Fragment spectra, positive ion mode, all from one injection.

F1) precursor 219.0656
strong (>30%): 163.0390 [C9H7O3+] 163.0754 [C10H11O2+] 177.0186 [C9H5O4+] 191.0343 [C10H7O4+] 219.0654 [C12H11O4+ (precursor)]
medium (5-30%): 73.0658 91.0550 [C7H7+] 101.0605 115.0757 121.0288 [C7H5O2+] 156.0256 159.1170 164.0426 165.0310 178.0219 191.0705 [C11H11O3+] 201.0551 [C12H9O3+] 205.1591
weak (<5%): 172.0758 173.0597 [C11H9O2+] 192.0378 203.1436
Call: Composition C12H11O4+; not identified further. It comes off at 5.4 min.

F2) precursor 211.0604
strong (>30%): 85.0292 [C4H5O2+] 127.0395 [C6H7O3+] 153.0183 [C7H5O4+]
medium (5-30%): 70.0661 83.0500 [C5H7O+] 86.0972 111.0082 [C5H3O3+] 128.0428 128.0710 135.0808 138.0553 154.0216 169.0496 [C8H9O4+] 171.0288 [C7H7O5+]
weak (<5%): 98.0608 111.0445 129.0187 [C5H5O4+] 166.1226 170.0534 183.1496 184.1338 211.0601 [C10H11O5+ (precursor)]
Call: Formula only (level 4): ion C10H11O5+; adduct uncertain. It comes off at 5.4 min.

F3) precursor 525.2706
strong (>30%): 135.0809 [C9H11O+] 173.0965 [C12H13O+] 283.1542 [C15H23O5+]
medium (5-30%): 75.0451 [C3H7O2+] 130.1593 136.0843 149.0809 [C6H13O4+] 191.1067 [C12H15O2+] 209.1168 284.1579 338.1393 436.1720
weak (<5%): 73.0658 101.0605 [C5H9O2+] 107.0496 115.0757 117.0549 174.0997 265.1436 345.0603 355.1548 370.1648
Call: Likely formula C27H40O10 ([M+H]+, ion C27H41O10+). Class: Benzene and substituted derivatives. It comes off at 5.5 min.
Candidates for C27H40O10 [M+H]+, with the chance of each: CC(C)(c1ccc(OCC(O)COCC(O)CO)cc1)c1ccc(OCC(O)COCC(O)CO)cc1 (in silico) 22% | something else 78%

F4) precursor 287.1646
strong (>30%): 225.1639 [C17H21+] 241.1587 [C17H21O+] 269.1541 [C18H21O2+]
medium (5-30%): 69.0709 [C5H9+] 73.0658 [C4H9O+] 86.0973 101.0604 [C5H9O2+] 105.0705 [C8H9+] 111.0445 [C6H7O2+] 115.0757 [C6H11O2+] 117.0551 [C5H9O3+] 127.0760 [C7H11O2+] 128.1076 143.0707 [C7H11O3+] 155.0704 [C8H11O3+] 183.1172 [C14H15+] 213.1278 [C15H17O+] 223.1482 [C17H19+] 226.1674 243.1383 [C16H19O2+] 270.1566 271.1179
Call: Precursor ion composition C18H23O3+; no structure assigned. It comes off at 5.5 min.

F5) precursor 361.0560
strong (>30%): 297.0396 [C16H9O6+] 299.0554 [C16H11O6+] 315.0502 [C16H11O7+] 317.0662 [C16H13O7+] 325.0345 [C17H9O7+] 343.0451 [C17H11O8+]
medium (5-30%): 135.1173 161.1326 203.1800 269.0444 [C15H9O5+] 269.1544 271.0602 [C15H11O5+] 285.0391 287.0550 [C15H11O6+] 298.0431 300.0589 303.0503 [C15H11O7+] 316.0536 318.0691 326.0376 344.0480 361.0551 [C17H13O9+ (precursor)]
Call: Tentative composition C17H13O9+. It comes off at 5.6 min.

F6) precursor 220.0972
strong (>30%): 160.0759 [C10H10NO+] 178.0866 [C10H12NO2+]
medium (5-30%): 121.0289 [C7H5O2+] 159.1170 161.0793 205.1591
weak (<5%): 73.0658 91.0550 101.0604 [C5H9O2+] 121.0652 132.0449 132.0811 [C9H10N+] 179.0902
Call: Composition C12H14NO3+; not identified further. It comes off at 5.6 min.

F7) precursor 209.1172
strong (>30%): 135.0809 [C9H11O+]
medium (5-30%): 86.0972 136.0842 209.1171 [C12H17O3+ (precursor)]
weak (<5%): 70.0661 107.0497 [C7H7O+] 121.1017 151.0756 153.0184 207.1011
Call: Composition C12H17O3+; not identified further. It comes off at 5.6 min.

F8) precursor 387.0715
strong (>30%): 345.0606 [C17H13O8+]
medium (5-30%): 86.0972 299.0552 [C16H11O6+] 299.0917 [C17H15O5+] 327.0500 [C17H11O7+] 346.0642 369.0603 [C19H13O8+]
weak (<5%): 101.0605 197.1331 225.1281 257.0450 261.0389 317.0659 [C16H13O7+] 328.0551 347.0703
Call: Precursor ion composition C19H15O9+; no structure assigned. It comes off at 5.7 min.

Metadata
Source: Fusarium fujikuroi
Instrument: Q Exactive
Medium: low-nitrogen ICI medium (6 mM NH4NO3)
Material: culture extract
Treatment: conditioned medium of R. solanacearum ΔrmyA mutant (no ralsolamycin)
Title: Fusarium
Keywords: Co-Culture 10% ICI 100% ICI
